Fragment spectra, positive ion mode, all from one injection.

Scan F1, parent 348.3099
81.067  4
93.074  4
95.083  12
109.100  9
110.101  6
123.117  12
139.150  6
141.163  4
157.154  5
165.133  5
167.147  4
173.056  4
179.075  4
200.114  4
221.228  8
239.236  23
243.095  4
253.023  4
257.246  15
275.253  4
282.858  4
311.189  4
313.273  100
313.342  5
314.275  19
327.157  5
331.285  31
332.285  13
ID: Composition C19H42NO4+; not identified further. Observed at 7.4 min.
Peaks: m/z 109.100 C8H13+; m/z 123.117 C9H15+; m/z 141.163 C10H21+; m/z 221.228 C16H29+; m/z 239.236 C16H31O+; m/z 257.246 C16H33O2+ (C3H9NO2 lost); m/z 313.273 C19H37O3+ (H2O + NH3 lost); m/z 331.285 C19H39O4+ (NH3 lost)

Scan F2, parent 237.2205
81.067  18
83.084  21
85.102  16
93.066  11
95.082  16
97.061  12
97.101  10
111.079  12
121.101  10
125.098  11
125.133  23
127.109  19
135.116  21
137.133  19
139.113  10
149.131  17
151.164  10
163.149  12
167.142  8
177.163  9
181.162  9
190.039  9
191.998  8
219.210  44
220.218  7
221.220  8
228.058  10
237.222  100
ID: Composition C16H29O+; not identified further. Observed at 7.4 min.
Peaks: m/z 85.102 C6H13+; m/z 97.101 C7H13+; m/z 111.079 C7H11O+; m/z 121.101 C9H13+; m/z 125.133 C9H17+; m/z 135.116 C10H15+; m/z 137.133 C10H17+; m/z 139.113 C9H15O+ (C7H14 lost); m/z 149.131 C11H17+ (C5H12O lost); m/z 163.149 C12H19+ (C4H10O lost); m/z 167.142 C11H19O+ (C5H10 lost); m/z 177.163 C13H21+ (C3H8O lost); m/z 219.210 C16H27+ (H2O lost); m/z 237.222 C16H29O+ (precursor)

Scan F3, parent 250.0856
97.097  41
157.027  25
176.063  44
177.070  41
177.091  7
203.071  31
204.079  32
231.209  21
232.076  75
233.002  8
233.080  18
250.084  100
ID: Likely formula C16H11NO2 ([M+H]+, ion C16H12NO2+). Observed at 7.6 min.
Ranked candidates for C16H11NO2 [M+H]+: 0.18 2-Cyano-3,3-diphenylacrylic acid, N#CC(C(=O)O)=C(c1ccccc1)c1ccccc1; 0.04 O=C1C(=CNc2ccccc2)C(=O)c2ccccc21 (in silico); 0.78 none of these
Peaks: m/z 177.070 C14H9+ (C2H3NO2 lost); m/z 204.079 C15H10N+ (CH2O2 lost); m/z 232.076 C16H10NO+ (H2O lost); m/z 250.084 C16H12NO2+ (precursor)

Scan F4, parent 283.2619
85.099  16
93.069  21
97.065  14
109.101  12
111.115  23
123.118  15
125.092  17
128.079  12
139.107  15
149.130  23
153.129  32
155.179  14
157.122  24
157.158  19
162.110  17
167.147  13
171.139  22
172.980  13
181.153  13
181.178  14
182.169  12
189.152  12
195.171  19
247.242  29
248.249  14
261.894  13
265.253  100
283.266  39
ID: Composition C18H35O2+; not identified further. Possibly formed in the source. Observed at 8.0 min.
Peaks: m/z 93.069 C7H9+; m/z 97.065 C6H9O+; m/z 109.101 C8H13+; m/z 123.118 C9H15+; m/z 153.129 C10H17O+; m/z 155.179 C11H23+; m/z 157.122 C9H17O2+; m/z 157.158 C10H21O+; m/z 171.139 C10H19O2+; m/z 247.242 C18H31+ (2 H2O lost); m/z 265.253 C18H33O+ (H2O lost); m/z 283.266 C18H35O2+ (precursor)

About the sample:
Sample origin: Homo sapiens
MS platform: maXis
Time: week 9
Treatment: personal products resumed
Method: C18 positive ESI, maXis Q-TOF
Material: skin swab, Face
Clinical group: healthy
Title: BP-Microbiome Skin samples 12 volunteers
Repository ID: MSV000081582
